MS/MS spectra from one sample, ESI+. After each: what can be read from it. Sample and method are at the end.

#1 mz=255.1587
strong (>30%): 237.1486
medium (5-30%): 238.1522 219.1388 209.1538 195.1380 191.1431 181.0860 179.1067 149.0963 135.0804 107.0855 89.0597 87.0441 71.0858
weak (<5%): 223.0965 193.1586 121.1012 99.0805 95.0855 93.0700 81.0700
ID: C14H23O4+; most likely C14H22O4 as [M+H]+. No structure assigned. (p = 0.94). RT 3.3 min.
Peak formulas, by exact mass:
- m/z 71.0858 C5H11+
- m/z 81.0700 C6H9+
- m/z 87.0441 C4H7O2+
- m/z 93.0700 C7H9+
- m/z 95.0855 C7H11+
- m/z 99.0805 C6H11O+
- m/z 107.0855 C8H11+
- m/z 121.1012 C9H13+
- m/z 135.0804 C9H11O+
- m/z 149.0963 C10H13O+
- m/z 179.1067 C11H15O2+ (C3H8O2 lost)
- m/z 181.0860 C10H13O3+ (C4H10O lost)
- m/z 191.1431 C13H19O+ (CH2O2 + H2O lost)
- m/z 193.1586 C13H21O+ (CH2O3 lost)
- m/z 195.1380 C12H19O2+ (C2H4O2 lost)
- m/z 209.1538 C13H21O2+ (CH2O2 lost)
- m/z 219.1388 C14H19O2+ (2 H2O lost)
- m/z 237.1486 C14H21O3+ (H2O lost)

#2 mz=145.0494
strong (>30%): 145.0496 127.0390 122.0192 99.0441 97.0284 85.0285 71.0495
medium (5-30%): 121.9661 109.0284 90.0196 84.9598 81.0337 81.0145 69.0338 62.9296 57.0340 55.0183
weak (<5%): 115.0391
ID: Composition C6H9O4+; not identified further. (p = 1.00). RT 3.2 min.
Peak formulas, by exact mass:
- m/z 55.0183 C3H3O+ (C3H6O3 lost)
- m/z 57.0340 C3H5O+ (C3H4O3 lost)
- m/z 69.0338 C4H5O+ (C2H4O3 lost)
- m/z 71.0495 C4H7O+ (C2H2O3 lost)
- m/z 81.0337 C5H5O+ (CH2O2 + H2O lost)
- m/z 85.0285 C4H5O2+ (C2H4O2 lost)
- m/z 97.0284 C5H5O2+ (CH4O2 lost)
- m/z 99.0441 C5H7O2+ (CH2O2 lost)
- m/z 109.0284 C6H5O2+ (2 H2O lost)
- m/z 115.0391 C5H7O3+ (CH2O lost)
- m/z 127.0390 C6H7O3+ (H2O lost)
- m/z 145.0496 C6H9O4+ precursor

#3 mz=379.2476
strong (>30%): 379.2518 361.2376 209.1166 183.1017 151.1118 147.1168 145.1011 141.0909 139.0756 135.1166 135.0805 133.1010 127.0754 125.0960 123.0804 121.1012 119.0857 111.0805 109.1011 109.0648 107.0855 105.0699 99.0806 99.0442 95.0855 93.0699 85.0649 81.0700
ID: C22H35O5+; most likely C22H34O5 as [M+H]+. No structure assigned. (p = 0.74). RT 3.3 min.
Peak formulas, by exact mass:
- m/z 81.0700 C6H9+
- m/z 85.0649 C5H9O+
- m/z 93.0699 C7H9+
- m/z 95.0855 C7H11+
- m/z 99.0442 C5H7O2+
- m/z 99.0806 C6H11O+
- m/z 105.0699 C8H9+
- m/z 107.0855 C8H11+
- m/z 109.0648 C7H9O+
- m/z 109.1011 C8H13+
- m/z 111.0805 C7H11O+
- m/z 119.0857 C9H11+
- m/z 121.1012 C9H13+
- m/z 123.0804 C8H11O+
- m/z 125.0960 C8H13O+
- m/z 127.0754 C7H11O2+
- m/z 133.1010 C10H13+
- m/z 135.0805 C9H11O+
- m/z 135.1166 C10H15+
- m/z 139.0756 C8H11O2+
- m/z 141.0909 C8H13O2+
- m/z 145.1011 C11H13+
- m/z 147.1168 C11H15+
- m/z 151.1118 C10H15O+
- m/z 183.1017 C10H15O3+
- m/z 209.1166 C12H17O3+
- m/z 361.2376 C22H33O4+ (H2O lost)
- m/z 379.2518 C22H35O5+ precursor

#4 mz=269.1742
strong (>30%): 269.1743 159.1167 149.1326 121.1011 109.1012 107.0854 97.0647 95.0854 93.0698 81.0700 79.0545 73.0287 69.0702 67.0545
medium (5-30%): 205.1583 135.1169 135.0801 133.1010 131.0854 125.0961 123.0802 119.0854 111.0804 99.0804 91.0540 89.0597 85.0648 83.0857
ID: Composition C15H25O4+; not identified further. (p = 1.00). RT 3.2 min.
Peak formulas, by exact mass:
- m/z 67.0545 C5H7+
- m/z 69.0702 C5H9+
- m/z 73.0287 C3H5O2+
- m/z 79.0545 C6H7+
- m/z 81.0700 C6H9+
- m/z 83.0857 C6H11+
- m/z 85.0648 C5H9O+
- m/z 91.0540 C7H7+
- m/z 93.0698 C7H9+
- m/z 95.0854 C7H11+
- m/z 97.0647 C6H9O+
- m/z 99.0804 C6H11O+
- m/z 107.0854 C8H11+
- m/z 109.1012 C8H13+
- m/z 111.0804 C7H11O+
- m/z 119.0854 C9H11+
- m/z 121.1011 C9H13+
- m/z 123.0802 C8H11O+
- m/z 125.0961 C8H13O+
- m/z 131.0854 C10H11+
- m/z 133.1010 C10H13+
- m/z 135.0801 C9H11O+
- m/z 135.1169 C10H15+
- m/z 149.1326 C11H17+
- m/z 159.1167 C12H15+
- m/z 205.1583 C14H21O+ (CH2O2 + H2O lost)
- m/z 269.1743 C15H25O4+ precursor

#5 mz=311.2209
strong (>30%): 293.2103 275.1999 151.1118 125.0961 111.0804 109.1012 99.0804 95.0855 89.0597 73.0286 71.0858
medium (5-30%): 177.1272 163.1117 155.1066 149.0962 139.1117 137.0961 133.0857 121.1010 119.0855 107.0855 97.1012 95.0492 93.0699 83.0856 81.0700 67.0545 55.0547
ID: Composition C18H31O4+; not identified further. (p = 1.00). RT 3.3 min.
Peak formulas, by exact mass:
- m/z 55.0547 C4H7+
- m/z 67.0545 C5H7+
- m/z 71.0858 C5H11+
- m/z 73.0286 C3H5O2+
- m/z 81.0700 C6H9+
- m/z 83.0856 C6H11+
- m/z 93.0699 C7H9+
- m/z 95.0492 C6H7O+
- m/z 95.0855 C7H11+
- m/z 97.1012 C7H13+
- m/z 99.0804 C6H11O+
- m/z 107.0855 C8H11+
- m/z 109.1012 C8H13+
- m/z 111.0804 C7H11O+
- m/z 119.0855 C9H11+
- m/z 121.1010 C9H13+
- m/z 125.0961 C8H13O+
- m/z 137.0961 C9H13O+
- m/z 139.1117 C9H15O+
- m/z 149.0962 C10H13O+
- m/z 151.1118 C10H15O+
- m/z 155.1066 C9H15O2+
- m/z 163.1117 C11H15O+
- m/z 177.1272 C12H17O+
- m/z 275.1999 C18H27O2+ (2 H2O lost)
- m/z 293.2103 C18H29O3+ (H2O lost)

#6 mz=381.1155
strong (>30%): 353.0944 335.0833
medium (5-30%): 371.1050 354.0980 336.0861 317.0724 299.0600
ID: No confident match or formula. RT 3.2 min.

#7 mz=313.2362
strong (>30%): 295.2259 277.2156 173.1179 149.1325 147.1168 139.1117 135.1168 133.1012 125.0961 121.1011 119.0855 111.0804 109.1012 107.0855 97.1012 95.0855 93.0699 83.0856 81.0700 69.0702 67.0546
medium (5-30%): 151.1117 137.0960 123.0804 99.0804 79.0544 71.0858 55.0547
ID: Composition C18H33O4+; not identified further. (p = 1.00). RT 3.1 min.
Peak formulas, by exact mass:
- m/z 55.0547 C4H7+
- m/z 67.0546 C5H7+
- m/z 69.0702 C5H9+
- m/z 71.0858 C5H11+
- m/z 79.0544 C6H7+
- m/z 81.0700 C6H9+
- m/z 83.0856 C6H11+
- m/z 93.0699 C7H9+
- m/z 95.0855 C7H11+
- m/z 97.1012 C7H13+
- m/z 99.0804 C6H11O+
- m/z 107.0855 C8H11+
- m/z 109.1012 C8H13+
- m/z 111.0804 C7H11O+
- m/z 119.0855 C9H11+
- m/z 121.1011 C9H13+
- m/z 123.0804 C8H11O+
- m/z 125.0961 C8H13O+
- m/z 133.1012 C10H13+
- m/z 135.1168 C10H15+
- m/z 137.0960 C9H13O+
- m/z 139.1117 C9H15O+
- m/z 147.1168 C11H15+
- m/z 149.1325 C11H17+
- m/z 151.1117 C10H15O+
- m/z 173.1179 C9H17O3+
- m/z 277.2156 C18H29O2+ (2 H2O lost)
- m/z 295.2259 C18H31O3+ (H2O lost)

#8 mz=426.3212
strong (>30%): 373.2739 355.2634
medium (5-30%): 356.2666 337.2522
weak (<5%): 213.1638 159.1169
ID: Putatively cholic acid (C24H40O5, [M+NH4]+): CC(CCC(=O)O)C1CCC2C3C(O)CC4CC(O)CCC4(C)C3CC(O)C12C. RT 3.3 min.
Peak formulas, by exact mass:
- m/z 159.1169 C12H15+
- m/z 213.1638 C16H21+
- m/z 337.2522 C24H33O+ (H11NO4 lost)
- m/z 355.2634 C24H35O2+ (H9NO3 lost)
- m/z 373.2739 C24H37O3+ (2 H2O + NH3 lost)

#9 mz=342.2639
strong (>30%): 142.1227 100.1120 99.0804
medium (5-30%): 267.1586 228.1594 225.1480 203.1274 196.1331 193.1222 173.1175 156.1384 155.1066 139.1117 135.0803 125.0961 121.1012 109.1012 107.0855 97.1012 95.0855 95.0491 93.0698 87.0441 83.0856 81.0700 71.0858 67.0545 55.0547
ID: Composition C19H36NO4+; not identified further. (p = 0.95). RT 3.2 min.
Peak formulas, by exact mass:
- m/z 55.0547 C4H7+
- m/z 67.0545 C5H7+
- m/z 71.0858 C5H11+
- m/z 81.0700 C6H9+
- m/z 83.0856 C6H11+
- m/z 87.0441 C4H7O2+
- m/z 93.0698 C7H9+
- m/z 95.0491 C6H7O+
- m/z 95.0855 C7H11+
- m/z 97.1012 C7H13+
- m/z 99.0804 C6H11O+
- m/z 100.1120 C6H14N+
- m/z 107.0855 C8H11+
- m/z 109.1012 C8H13+
- m/z 121.1012 C9H13+
- m/z 125.0961 C8H13O+
- m/z 135.0803 C9H11O+
- m/z 139.1117 C9H15O+
- m/z 142.1227 C8H16NO+
- m/z 155.1066 C9H15O2+
- m/z 156.1384 C9H18NO+
- m/z 173.1175 C9H17O3+
- m/z 196.1331 C11H18NO2+
- m/z 203.1274 C10H19O4+
- m/z 225.1480 C13H21O3+
- m/z 228.1594 C12H22NO3+

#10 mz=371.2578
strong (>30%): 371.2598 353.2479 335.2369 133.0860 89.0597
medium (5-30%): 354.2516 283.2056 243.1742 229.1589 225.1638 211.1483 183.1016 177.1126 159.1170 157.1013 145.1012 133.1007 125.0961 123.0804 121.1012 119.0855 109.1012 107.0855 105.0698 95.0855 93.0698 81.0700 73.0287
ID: Composition C24H35O3+; not identified further. May be an in-source fragment. (p = 1.00). RT 3.2 min.
Peak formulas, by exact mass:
- m/z 73.0287 C3H5O2+
- m/z 81.0700 C6H9+
- m/z 93.0698 C7H9+
- m/z 95.0855 C7H11+
- m/z 105.0698 C8H9+
- m/z 107.0855 C8H11+
- m/z 109.1012 C8H13+
- m/z 119.0855 C9H11+
- m/z 121.1012 C9H13+
- m/z 123.0804 C8H11O+
- m/z 125.0961 C8H13O+
- m/z 133.1007 C10H13+
- m/z 145.1012 C11H13+
- m/z 157.1013 C12H13+
- m/z 159.1170 C12H15+
- m/z 183.1016 C10H15O3+
- m/z 211.1483 C16H19+
- m/z 225.1638 C17H21+
- m/z 229.1589 C16H21O+
- m/z 243.1742 C17H23O+
- m/z 283.2056 C20H27O+ (C4H8O2 lost)
- m/z 335.2369 C24H31O+ (2 H2O lost)
- m/z 353.2479 C24H33O2+ (H2O lost)
- m/z 371.2598 C24H35O3+ precursor

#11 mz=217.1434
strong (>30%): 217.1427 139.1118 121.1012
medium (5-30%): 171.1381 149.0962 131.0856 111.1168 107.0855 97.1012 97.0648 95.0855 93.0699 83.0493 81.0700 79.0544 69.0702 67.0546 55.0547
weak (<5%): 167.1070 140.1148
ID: C11H20O4, seen as [M+H]+. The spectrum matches 10-Methoxy-10-oxodecanoic acid, COC(=O)CCCCCCCCC(=O)O (MSI level 2). RT 3.3 min.
Peak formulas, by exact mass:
- m/z 55.0547 C4H7+
- m/z 67.0546 C5H7+
- m/z 69.0702 C5H9+
- m/z 79.0544 C6H7+
- m/z 81.0700 C6H9+
- m/z 83.0493 C5H7O+
- m/z 93.0699 C7H9+
- m/z 95.0855 C7H11+
- m/z 97.0648 C6H9O+
- m/z 97.1012 C7H13+
- m/z 107.0855 C8H11+
- m/z 111.1168 C8H15+
- m/z 121.1012 C9H13+ (C2H8O4 lost)
- m/z 131.0856 C10H11+ (CH10O4 lost)
- m/z 139.1118 C9H15O+ (C2H6O3 lost)
- m/z 149.0962 C10H13O+ (CH8O3 lost)
- m/z 167.1070 C10H15O2+ (CH6O2 lost)
- m/z 171.1381 C10H19O2+ (CH2O2 lost)
- m/z 217.1427 C11H21O4+ precursor

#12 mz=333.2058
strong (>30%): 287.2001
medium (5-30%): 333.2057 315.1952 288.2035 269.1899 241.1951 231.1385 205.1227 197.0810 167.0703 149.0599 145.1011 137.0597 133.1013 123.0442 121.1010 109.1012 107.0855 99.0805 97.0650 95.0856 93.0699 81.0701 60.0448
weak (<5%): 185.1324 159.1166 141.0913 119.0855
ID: Composition C20H29O4+; not identified further. (p = 1.00). RT 3.2 min.
Peak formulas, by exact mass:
- m/z 81.0701 C6H9+
- m/z 93.0699 C7H9+
- m/z 95.0856 C7H11+
- m/z 97.0650 C6H9O+
- m/z 99.0805 C6H11O+
- m/z 107.0855 C8H11+
- m/z 109.1012 C8H13+
- m/z 119.0855 C9H11+
- m/z 121.1010 C9H13+
- m/z 123.0442 C7H7O2+
- m/z 133.1013 C10H13+
- m/z 137.0597 C8H9O2+
- m/z 141.0913 C8H13O2+
- m/z 145.1011 C11H13+
- m/z 149.0599 C9H9O2+
- m/z 159.1166 C12H15+
- m/z 167.0703 C9H11O3+
- m/z 185.1324 C14H17+
- m/z 197.0810 C10H13O4+
- m/z 205.1227 C13H17O2+
- m/z 231.1385 C15H19O2+
- m/z 241.1951 C18H25+ (C2H4O4 lost)
- m/z 269.1899 C19H25O+ (CH2O2 + H2O lost)
- m/z 287.2001 C19H27O2+ (CH2O2 lost)
- m/z 315.1952 C20H27O3+ (H2O lost)
- m/z 333.2057 C20H29O4+ precursor

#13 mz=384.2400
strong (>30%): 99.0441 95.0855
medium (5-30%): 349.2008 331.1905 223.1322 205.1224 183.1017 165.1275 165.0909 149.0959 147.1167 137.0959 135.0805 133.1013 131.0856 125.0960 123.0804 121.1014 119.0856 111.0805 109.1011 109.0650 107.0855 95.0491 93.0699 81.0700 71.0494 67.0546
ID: C20H34NO6+; most likely C20H30O6 as [M+NH4]+. No structure assigned. (p = 0.92). RT 3.2 min.
Peak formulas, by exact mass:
- m/z 67.0546 C5H7+
- m/z 71.0494 C4H7O+
- m/z 81.0700 C6H9+
- m/z 93.0699 C7H9+
- m/z 95.0491 C6H7O+
- m/z 95.0855 C7H11+
- m/z 99.0441 C5H7O2+
- m/z 107.0855 C8H11+
- m/z 109.0650 C7H9O+
- m/z 109.1011 C8H13+
- m/z 111.0805 C7H11O+
- m/z 119.0856 C9H11+
- m/z 121.1014 C9H13+
- m/z 123.0804 C8H11O+
- m/z 125.0960 C8H13O+
- m/z 131.0856 C10H11+
- m/z 133.1013 C10H13+
- m/z 135.0805 C9H11O+
- m/z 137.0959 C9H13O+
- m/z 147.1167 C11H15+
- m/z 149.0959 C10H13O+
- m/z 165.0909 C10H13O2+
- m/z 165.1275 C11H17O+
- m/z 183.1017 C10H15O3+
- m/z 205.1224 C13H17O2+
- m/z 223.1322 C13H19O3+
- m/z 331.1905 C20H27O4+ (2 H2O + NH3 lost)
- m/z 349.2008 C20H29O5+ (H2O + NH3 lost)

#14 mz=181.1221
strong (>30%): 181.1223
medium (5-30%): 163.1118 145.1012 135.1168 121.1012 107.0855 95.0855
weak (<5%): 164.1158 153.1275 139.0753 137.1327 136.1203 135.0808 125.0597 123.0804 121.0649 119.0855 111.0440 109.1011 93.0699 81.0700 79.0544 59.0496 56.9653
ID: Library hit: Dihydroactinidiolide; C11H16O2; [M+H]+; CC1(C)CCCC2(C)OC(=O)C=C12. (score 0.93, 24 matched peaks). RT 3.2 min.
Peak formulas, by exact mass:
- m/z 59.0496 C3H7O+
- m/z 79.0544 C6H7+
- m/z 81.0700 C6H9+
- m/z 93.0699 C7H9+ (C4H8O2 lost)
- m/z 95.0855 C7H11+ (C4H6O2 lost)
- m/z 107.0855 C8H11+ (C3H6O2 lost)
- m/z 109.1011 C8H13+ (C3H4O2 lost)
- m/z 111.0440 C6H7O2+ (C5H10 lost)
- m/z 119.0855 C9H11+ (C2H6O2 lost)
- m/z 121.0649 C8H9O+ (C3H8O lost)
- m/z 121.1012 C9H13+ (C2H4O2 lost)
- m/z 123.0804 C8H11O+ (C3H6O lost)
- m/z 125.0597 C7H9O2+ (C4H8 lost)
- m/z 135.1168 C10H15+ (CH2O2 lost)
- m/z 137.1327 C10H17+ (CO2 lost)
- m/z 139.0753 C8H11O2+ (C3H6 lost)
- m/z 145.1012 C11H13+ (2 H2O lost)
- m/z 153.1275 C10H17O+ (CO lost)
- m/z 163.1118 C11H15O+ (H2O lost)
- m/z 181.1223 C11H17O2+ precursor

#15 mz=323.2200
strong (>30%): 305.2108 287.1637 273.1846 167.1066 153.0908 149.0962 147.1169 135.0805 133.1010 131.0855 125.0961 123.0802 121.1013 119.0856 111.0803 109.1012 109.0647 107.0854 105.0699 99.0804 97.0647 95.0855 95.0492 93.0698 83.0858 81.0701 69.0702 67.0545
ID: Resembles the [M+H-H2O]+ spectrum of FA 18:3;O2 (m/z 293.2111); the precursor differs by +CH2O. That gives C19H31O4+. The scaffold is a hypothesis. RT 3.2 min.
Peak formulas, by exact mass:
- m/z 67.0545 C5H7+
- m/z 69.0702 C5H9+
- m/z 81.0701 C6H9+
- m/z 83.0858 C6H11+
- m/z 93.0698 C7H9+
- m/z 95.0492 C6H7O+
- m/z 95.0855 C7H11+
- m/z 97.0647 C6H9O+
- m/z 99.0804 C6H11O+
- m/z 105.0699 C8H9+
- m/z 107.0854 C8H11+
- m/z 109.0647 C7H9O+
- m/z 109.1012 C8H13+
- m/z 111.0803 C7H11O+
- m/z 119.0856 C9H11+
- m/z 121.1013 C9H13+
- m/z 123.0802 C8H11O+
- m/z 125.0961 C8H13O+
- m/z 131.0855 C10H11+
- m/z 133.1010 C10H13+
- m/z 135.0805 C9H11O+
- m/z 147.1169 C11H15+
- m/z 149.0962 C10H13O+
- m/z 153.0908 C9H13O2+
- m/z 167.1066 C10H15O2+
- m/z 305.2108 C19H29O3+ (H2O lost)

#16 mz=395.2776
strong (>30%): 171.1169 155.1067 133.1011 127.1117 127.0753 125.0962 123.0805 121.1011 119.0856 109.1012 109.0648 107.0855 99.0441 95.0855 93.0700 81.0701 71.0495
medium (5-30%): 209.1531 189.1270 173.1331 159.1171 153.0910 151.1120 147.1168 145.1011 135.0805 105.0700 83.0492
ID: Composition C23H39O5+; not identified further. (p = 0.98). RT 3.1 min.
Peak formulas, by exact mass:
- m/z 71.0495 C4H7O+
- m/z 81.0701 C6H9+
- m/z 83.0492 C5H7O+
- m/z 93.0700 C7H9+
- m/z 95.0855 C7H11+
- m/z 99.0441 C5H7O2+
- m/z 105.0700 C8H9+
- m/z 107.0855 C8H11+
- m/z 109.0648 C7H9O+
- m/z 109.1012 C8H13+
- m/z 119.0856 C9H11+
- m/z 121.1011 C9H13+
- m/z 123.0805 C8H11O+
- m/z 125.0962 C8H13O+
- m/z 127.0753 C7H11O2+
- m/z 127.1117 C8H15O+
- m/z 133.1011 C10H13+
- m/z 135.0805 C9H11O+
- m/z 145.1011 C11H13+
- m/z 147.1168 C11H15+
- m/z 151.1120 C10H15O+
- m/z 153.0910 C9H13O2+
- m/z 155.1067 C9H15O2+
- m/z 159.1171 C12H15+
- m/z 171.1169 C13H15+
- m/z 173.1331 C13H17+
- m/z 189.1270 C13H17O+
- m/z 209.1531 C13H21O2+

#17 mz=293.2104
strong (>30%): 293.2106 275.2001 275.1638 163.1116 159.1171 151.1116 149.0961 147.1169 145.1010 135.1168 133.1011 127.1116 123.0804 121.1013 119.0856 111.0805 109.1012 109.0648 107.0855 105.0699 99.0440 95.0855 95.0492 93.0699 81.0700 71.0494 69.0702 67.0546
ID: Composition C18H29O3+; not identified further. Likely class: Fatty Acyls. (p = 1.00). RT 3.2 min.
Peak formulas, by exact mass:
- m/z 67.0546 C5H7+
- m/z 69.0702 C5H9+
- m/z 71.0494 C4H7O+
- m/z 81.0700 C6H9+
- m/z 93.0699 C7H9+
- m/z 95.0492 C6H7O+
- m/z 95.0855 C7H11+
- m/z 99.0440 C5H7O2+
- m/z 105.0699 C8H9+
- m/z 107.0855 C8H11+
- m/z 109.0648 C7H9O+
- m/z 109.1012 C8H13+
- m/z 111.0805 C7H11O+
- m/z 119.0856 C9H11+
- m/z 121.1013 C9H13+
- m/z 123.0804 C8H11O+
- m/z 127.1116 C8H15O+
- m/z 133.1011 C10H13+
- m/z 135.1168 C10H15+
- m/z 145.1010 C11H13+
- m/z 147.1169 C11H15+
- m/z 149.0961 C10H13O+
- m/z 151.1116 C10H15O+
- m/z 159.1171 C12H15+
- m/z 163.1116 C11H15O+
- m/z 275.2001 C18H27O2+ (H2O lost)
- m/z 293.2106 C18H29O3+ precursor

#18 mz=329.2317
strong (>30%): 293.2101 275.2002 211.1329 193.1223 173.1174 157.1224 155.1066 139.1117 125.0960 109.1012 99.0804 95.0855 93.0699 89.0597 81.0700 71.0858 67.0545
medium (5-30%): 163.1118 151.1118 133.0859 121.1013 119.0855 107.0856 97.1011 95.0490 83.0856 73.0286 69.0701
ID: C18H33O5+; most likely C18H32O5 as [M+H]+. No structure assigned. (p = 0.83). RT 3.3 min.
Peak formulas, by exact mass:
- m/z 67.0545 C5H7+
- m/z 69.0701 C5H9+
- m/z 71.0858 C5H11+
- m/z 73.0286 C3H5O2+
- m/z 81.0700 C6H9+
- m/z 83.0856 C6H11+
- m/z 93.0699 C7H9+
- m/z 95.0490 C6H7O+
- m/z 95.0855 C7H11+
- m/z 97.1011 C7H13+
- m/z 99.0804 C6H11O+
- m/z 107.0856 C8H11+
- m/z 109.1012 C8H13+
- m/z 119.0855 C9H11+
- m/z 121.1013 C9H13+
- m/z 125.0960 C8H13O+
- m/z 139.1117 C9H15O+
- m/z 151.1118 C10H15O+
- m/z 155.1066 C9H15O2+
- m/z 157.1224 C9H17O2+
- m/z 163.1118 C11H15O+
- m/z 173.1174 C9H17O3+
- m/z 211.1329 C12H19O3+
- m/z 275.2002 C18H27O2+ (3 H2O lost)
- m/z 293.2101 C18H29O3+ (2 H2O lost)

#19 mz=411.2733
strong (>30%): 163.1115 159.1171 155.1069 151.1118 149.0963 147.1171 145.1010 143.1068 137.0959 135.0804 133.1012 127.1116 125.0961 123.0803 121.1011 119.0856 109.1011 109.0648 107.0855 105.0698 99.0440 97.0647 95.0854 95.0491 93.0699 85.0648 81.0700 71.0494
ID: C23H39O6+; most likely C23H38O6 as [M+H]+. No structure assigned. (p = 0.87). RT 3.2 min.
Peak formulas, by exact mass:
- m/z 71.0494 C4H7O+
- m/z 81.0700 C6H9+
- m/z 85.0648 C5H9O+
- m/z 93.0699 C7H9+
- m/z 95.0491 C6H7O+
- m/z 95.0854 C7H11+
- m/z 97.0647 C6H9O+
- m/z 99.0440 C5H7O2+
- m/z 105.0698 C8H9+
- m/z 107.0855 C8H11+
- m/z 109.0648 C7H9O+
- m/z 109.1011 C8H13+
- m/z 119.0856 C9H11+
- m/z 121.1011 C9H13+
- m/z 123.0803 C8H11O+
- m/z 125.0961 C8H13O+
- m/z 127.1116 C8H15O+
- m/z 133.1012 C10H13+
- m/z 135.0804 C9H11O+
- m/z 137.0959 C9H13O+
- m/z 143.1068 C8H15O2+
- m/z 145.1010 C11H13+
- m/z 147.1171 C11H15+
- m/z 149.0963 C10H13O+
- m/z 151.1118 C10H15O+
- m/z 155.1069 C9H15O2+
- m/z 159.1171 C12H15+
- m/z 163.1115 C11H15O+

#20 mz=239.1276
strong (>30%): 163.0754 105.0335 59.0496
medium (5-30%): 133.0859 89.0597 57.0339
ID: C13H19O4+; most likely C13H18O4 as [M+H]+. No structure assigned. (p = 0.98). RT 3.1 min.
Peak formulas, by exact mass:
- m/z 57.0339 C3H5O+
- m/z 59.0496 C3H7O+
- m/z 89.0597 C4H9O2+
- m/z 105.0335 C7H5O+
- m/z 133.0859 C6H13O3+
- m/z 163.0754 C10H11O2+ (C3H8O2 lost)
Ranked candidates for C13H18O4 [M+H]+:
- 0.14 2-[2-(2-methoxyethoxy)ethoxy]-1-phenylethanone, COCCOCCOCC(=O)c1ccccc1
- 0.09 1-(2-hydroxypropoxy)propan-2-yl benzoate, CC(O)COCC(C)OC(=O)c1ccccc1
- 0.77 none of these

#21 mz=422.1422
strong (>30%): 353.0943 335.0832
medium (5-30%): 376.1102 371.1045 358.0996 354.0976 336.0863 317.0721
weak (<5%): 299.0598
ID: Not annotated. RT 3.2 min.

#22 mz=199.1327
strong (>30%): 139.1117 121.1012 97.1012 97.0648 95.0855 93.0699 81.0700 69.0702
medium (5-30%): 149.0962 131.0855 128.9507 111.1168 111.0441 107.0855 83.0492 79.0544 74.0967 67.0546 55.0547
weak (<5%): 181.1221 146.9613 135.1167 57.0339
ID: Composition C11H19O3+; not identified further. (p = 1.00). RT 3.2 min.
Peak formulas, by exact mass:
- m/z 55.0547 C4H7+
- m/z 57.0339 C3H5O+
- m/z 67.0546 C5H7+
- m/z 69.0702 C5H9+
- m/z 79.0544 C6H7+
- m/z 81.0700 C6H9+
- m/z 83.0492 C5H7O+
- m/z 93.0699 C7H9+
- m/z 95.0855 C7H11+
- m/z 97.0648 C6H9O+
- m/z 97.1012 C7H13+
- m/z 107.0855 C8H11+ (C3H8O3 lost)
- m/z 111.0441 C6H7O2+ (C5H12O lost)
- m/z 111.1168 C8H15+ (C3H4O3 lost)
- m/z 121.1012 C9H13+ (C2H6O3 lost)
- m/z 131.0855 C10H11+ (CH8O3 lost)
- m/z 135.1167 C10H15+ (CH2O2 + H2O lost)
- m/z 139.1117 C9H15O+ (C2H4O2 lost)
- m/z 149.0962 C10H13O+ (CH6O2 lost)
- m/z 181.1221 C11H17O2+ (H2O lost)

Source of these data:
Source given for the study: environmental samples
Instrument: Q Exactive
Preparation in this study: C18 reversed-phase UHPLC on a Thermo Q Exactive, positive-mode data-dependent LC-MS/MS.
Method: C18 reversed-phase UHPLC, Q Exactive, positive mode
Data set: EMP 500 Metabolomics
